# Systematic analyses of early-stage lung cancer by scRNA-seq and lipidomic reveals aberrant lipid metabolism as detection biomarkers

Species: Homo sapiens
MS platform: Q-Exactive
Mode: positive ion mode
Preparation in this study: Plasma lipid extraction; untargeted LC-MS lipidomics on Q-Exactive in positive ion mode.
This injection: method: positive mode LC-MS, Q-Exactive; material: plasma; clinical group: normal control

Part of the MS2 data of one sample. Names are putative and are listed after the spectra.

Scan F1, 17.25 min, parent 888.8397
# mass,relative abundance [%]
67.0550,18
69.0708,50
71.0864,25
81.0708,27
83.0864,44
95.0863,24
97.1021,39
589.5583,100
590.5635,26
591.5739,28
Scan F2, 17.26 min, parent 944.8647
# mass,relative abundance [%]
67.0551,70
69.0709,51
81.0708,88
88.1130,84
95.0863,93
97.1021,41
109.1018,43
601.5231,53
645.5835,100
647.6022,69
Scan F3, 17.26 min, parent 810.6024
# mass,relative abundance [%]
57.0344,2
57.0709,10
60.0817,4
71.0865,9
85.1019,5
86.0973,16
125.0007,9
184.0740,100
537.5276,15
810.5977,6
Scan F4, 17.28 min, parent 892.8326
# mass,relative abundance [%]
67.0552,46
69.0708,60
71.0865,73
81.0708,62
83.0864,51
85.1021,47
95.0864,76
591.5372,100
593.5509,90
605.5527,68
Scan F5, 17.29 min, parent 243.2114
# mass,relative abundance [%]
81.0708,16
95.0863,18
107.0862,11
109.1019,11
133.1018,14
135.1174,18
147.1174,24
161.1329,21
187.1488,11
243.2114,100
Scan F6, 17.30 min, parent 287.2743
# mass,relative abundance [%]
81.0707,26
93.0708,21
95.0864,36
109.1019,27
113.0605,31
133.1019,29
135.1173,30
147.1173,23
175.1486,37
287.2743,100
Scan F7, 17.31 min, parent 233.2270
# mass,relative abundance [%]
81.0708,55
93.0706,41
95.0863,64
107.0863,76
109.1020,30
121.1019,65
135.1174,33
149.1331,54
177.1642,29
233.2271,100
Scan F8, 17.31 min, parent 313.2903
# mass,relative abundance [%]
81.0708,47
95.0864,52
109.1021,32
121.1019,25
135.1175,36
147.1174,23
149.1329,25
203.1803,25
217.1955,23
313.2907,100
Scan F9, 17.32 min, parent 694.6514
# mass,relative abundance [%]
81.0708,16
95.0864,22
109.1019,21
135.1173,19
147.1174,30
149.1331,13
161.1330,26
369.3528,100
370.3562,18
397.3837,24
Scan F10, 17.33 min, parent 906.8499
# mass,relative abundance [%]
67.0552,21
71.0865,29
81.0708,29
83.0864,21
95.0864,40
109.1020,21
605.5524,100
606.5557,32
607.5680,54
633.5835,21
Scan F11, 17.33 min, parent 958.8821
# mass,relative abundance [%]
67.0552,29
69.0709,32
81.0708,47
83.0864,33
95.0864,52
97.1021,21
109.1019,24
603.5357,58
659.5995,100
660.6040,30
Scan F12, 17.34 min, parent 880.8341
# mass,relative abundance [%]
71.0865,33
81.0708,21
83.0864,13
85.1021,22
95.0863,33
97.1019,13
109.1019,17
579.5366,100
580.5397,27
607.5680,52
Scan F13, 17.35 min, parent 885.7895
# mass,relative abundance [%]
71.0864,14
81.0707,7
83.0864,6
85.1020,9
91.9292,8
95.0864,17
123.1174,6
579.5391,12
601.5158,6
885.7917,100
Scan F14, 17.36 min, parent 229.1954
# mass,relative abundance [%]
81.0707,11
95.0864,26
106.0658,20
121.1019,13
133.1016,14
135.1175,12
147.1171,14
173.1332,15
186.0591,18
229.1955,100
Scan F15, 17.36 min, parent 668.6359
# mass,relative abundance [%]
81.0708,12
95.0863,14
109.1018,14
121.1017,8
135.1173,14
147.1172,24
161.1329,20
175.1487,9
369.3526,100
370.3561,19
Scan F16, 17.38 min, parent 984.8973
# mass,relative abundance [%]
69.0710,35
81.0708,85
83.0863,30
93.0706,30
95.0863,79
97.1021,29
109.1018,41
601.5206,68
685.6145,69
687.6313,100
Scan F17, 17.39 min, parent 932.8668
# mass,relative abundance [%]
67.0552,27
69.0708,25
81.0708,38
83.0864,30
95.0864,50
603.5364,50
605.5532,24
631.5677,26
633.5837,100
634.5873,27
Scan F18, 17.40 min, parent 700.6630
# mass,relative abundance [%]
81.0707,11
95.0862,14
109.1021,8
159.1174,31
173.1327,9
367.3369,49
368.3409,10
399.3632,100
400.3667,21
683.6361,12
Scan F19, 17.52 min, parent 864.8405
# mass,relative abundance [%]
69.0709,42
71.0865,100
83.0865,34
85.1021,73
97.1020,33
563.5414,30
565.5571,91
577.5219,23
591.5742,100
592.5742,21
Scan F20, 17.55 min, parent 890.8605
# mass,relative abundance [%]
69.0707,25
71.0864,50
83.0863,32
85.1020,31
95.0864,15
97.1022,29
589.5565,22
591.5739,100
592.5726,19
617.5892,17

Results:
F1 (888.8397): Ion formula probably C57H110NO5+.
Peaks: 67.0550 C5H7+ | 69.0708 C5H9+ | 71.0864 C5H11+ | 81.0708 C6H9+ | 83.0864 C6H11+ | 95.0863 C7H11+ | 97.1021 C7H13+ | 589.5583 C39H73O3+ | 591.5739 C39H75O3+
F2 (944.8647): The ion is C60H114NO6+. Likely class: Glycerolipids.
Peaks: 67.0551 C5H7+ | 69.0709 C5H9+ | 81.0708 C6H9+ | 95.0863 C7H11+ | 97.1021 C7H13+ | 109.1018 C8H13+ | 601.5231 C39H69O4+ | 645.5835 C42H77O4+ | 647.6022 C42H79O4+
F3 (810.6024): [M+H]+ of PC 38:4, C46H84NO8P (rule-based lipid annotation).
Peaks: 57.0709 C4H9+ | 60.0817 C3H10N+ | 71.0865 C5H11+ | 85.1019 C6H13+ | 86.0973 C5H12N+ | 125.0007 C2H6O4P+ | 537.5276 C35H69O3+ | 810.5977 precursor
F4 (892.8326): triacylglycerol; TG 53:1; C56H106O6; [M+NH4]+. Only the total of carbons and double bonds is known.
Peaks: 67.0552 C5H7+ | 69.0708 C5H9+ | 71.0865 C5H11+ | 81.0708 C6H9+ | 83.0864 C6H11+ | 85.1021 C6H13+ | 95.0864 C7H11+ | 591.5372 C38H71O4+ | 593.5509 C38H73O4+ | 605.5527 C39H73O4+
F5 (243.2114): The ion is C18H27+.
Peaks: 81.0708 C6H9+ | 95.0863 C7H11+ | 107.0862 C8H11+ | 109.1019 C8H13+ | 133.1018 C10H13+ | 135.1174 C10H15+ | 147.1174 C11H15+ | 161.1329 C12H17+ | 187.1488 C14H19+ | 243.2114 precursor
F6 (287.2743): The ion is C21H35+.
Peaks: 81.0707 C6H9+ | 93.0708 C7H9+ | 95.0864 C7H11+ | 109.1019 C8H13+ | 133.1019 C10H13+ | 135.1173 C10H15+ | 147.1173 C11H15+ | 175.1486 C13H19+ | 287.2743 precursor
F7 (233.2270): The ion is C17H29+.
Peaks: 81.0708 C6H9+ | 93.0706 C7H9+ | 95.0863 C7H11+ | 107.0863 C8H11+ | 109.1020 C8H13+ | 121.1019 C9H13+ | 135.1174 C10H15+ | 149.1331 C11H17+ | 177.1642 C13H21+ | 233.2271 precursor
Possible structures for C17H30O [M+H-H2O]+ (probability): heptadeca-7,9,12-trien-6-ol, CCCCC=CCC=CC=CC(O)CCCCC 11% | C=CCCCCCC(O)C=CC=CCCCCC (in silico) 4% | not listed 85%
F8 (313.2903): The ion is C23H37+.
Peaks: 81.0708 C6H9+ | 95.0864 C7H11+ | 109.1021 C8H13+ | 121.1019 C9H13+ | 135.1175 C10H15+ | 147.1174 C11H15+ | 149.1329 C11H17+ | 203.1803 C15H23+ | 217.1955 C16H25+ | 313.2907 precursor
F9 (694.6514): CE 20:2, C47H80O2, [M+NH4]+; cholesteryl ester by its class-specific fragments.
Peaks: 81.0708 C6H9+ | 95.0864 C7H11+ | 109.1019 C8H13+ | 135.1173 C10H15+ | 147.1174 C11H15+ | 149.1331 C11H17+ | 161.1330 C12H17+ | 369.3528 C27H45+ | 397.3837 C29H49+
F10 (906.8499): The ion is C57H112NO6+. Likely class: Glycerolipids.
Peaks: 67.0552 C5H7+ | 71.0865 C5H11+ | 81.0708 C6H9+ | 83.0864 C6H11+ | 95.0864 C7H11+ | 109.1020 C8H13+ | 605.5524 C39H73O4+ | 607.5680 C39H75O4+ | 633.5835 C41H77O4+
F11 (958.8821): [M+NH4]+ of TG 58:3, C61H112O6 (rule-based lipid annotation).
Peaks: 67.0552 C5H7+ | 69.0709 C5H9+ | 81.0708 C6H9+ | 83.0864 C6H11+ | 95.0864 C7H11+ | 97.1021 C7H13+ | 109.1019 C8H13+ | 603.5357 C39H71O4+ | 659.5995 C43H79O4+
F12 (880.8341): [M+NH4]+ of TG 52:0, C55H106O6 (rule-based lipid annotation).
Peaks: 71.0865 C5H11+ | 81.0708 C6H9+ | 83.0864 C6H11+ | 85.1021 C6H13+ | 95.0863 C7H11+ | 97.1019 C7H13+ | 109.1019 C8H13+ | 579.5366 C37H71O4+ | 607.5680 C39H75O4+
F13 (885.7895): C55H106NaO6+; most likely C55H106O6 as [M+Na]+. No structure assigned. Likely class: Glycerolipids.
Peaks: 71.0864 C5H11+ | 81.0707 C6H9+ | 83.0864 C6H11+ | 85.1020 C6H13+ | 95.0864 C7H11+ | 123.1174 C9H15+ | 885.7917 precursor
F14 (229.1954): The ion is C17H25+.
Peaks: 81.0707 C6H9+ | 95.0864 C7H11+ | 121.1019 C9H13+ | 133.1016 C10H13+ | 135.1175 C10H15+ | 147.1171 C11H15+ | 173.1332 C13H17+ | 229.1955 precursor
F15 (668.6359): CE 18:1, C45H78O2, [M+NH4]+; cholesteryl ester by its class-specific fragments.
Peaks: 81.0708 C6H9+ | 95.0863 C7H11+ | 109.1018 C8H13+ | 121.1017 C9H13+ | 135.1173 C10H15+ | 147.1172 C11H15+ | 161.1329 C12H17+ | 175.1487 C13H19+ | 369.3526 C27H45+
F16 (984.8973): The ion is C63H118NO6+.
Peaks: 69.0710 C5H9+ | 81.0708 C6H9+ | 83.0863 C6H11+ | 93.0706 C7H9+ | 95.0863 C7H11+ | 97.1021 C7H13+ | 109.1018 C8H13+ | 601.5206 C39H69O4+ | 685.6145 C45H81O4+ | 687.6313 C45H83O4+
F17 (932.8668): Lipid: TG 56:2 (C59H110O6, [M+NH4]+). Only the total of carbons and double bonds is known.
Peaks: 67.0552 C5H7+ | 69.0708 C5H9+ | 81.0708 C6H9+ | 83.0864 C6H11+ | 95.0864 C7H11+ | 603.5364 C39H71O4+ | 605.5532 C39H73O4+ | 631.5677 C41H75O4+ | 633.5837 C41H77O4+
F18 (700.6630): C46H86NO3+; most likely C46H82O3 as [M+NH4]+. No structure assigned.
Peaks: 81.0707 C6H9+ | 95.0862 C7H11+ | 109.1021 C8H13+ | 159.1174 C12H15+ | 173.1327 C13H17+ | 367.3369 C27H43+ | 399.3632 C28H47O+ | 683.6361 C46H83O3+
F19 (864.8405): The ion is C55H110NO5+. Likely class: Glycerolipids.
Peaks: 69.0709 C5H9+ | 71.0865 C5H11+ | 83.0865 C6H11+ | 85.1021 C6H13+ | 97.1020 C7H13+ | 563.5414 C37H71O3+ | 565.5571 C37H73O3+ | 591.5742 C39H75O3+ | 592.5742 C38H74NO3+
F20 (890.8605): Ion formula probably C57H112NO5+.
Peaks: 69.0707 C5H9+ | 71.0864 C5H11+ | 83.0863 C6H11+ | 85.1020 C6H13+ | 95.0864 C7H11+ | 97.1022 C7H13+ | 589.5565 C39H73O3+ | 591.5739 C39H75O3+ | 592.5726 C38H74NO3+ | 617.5892 C41H77O3+
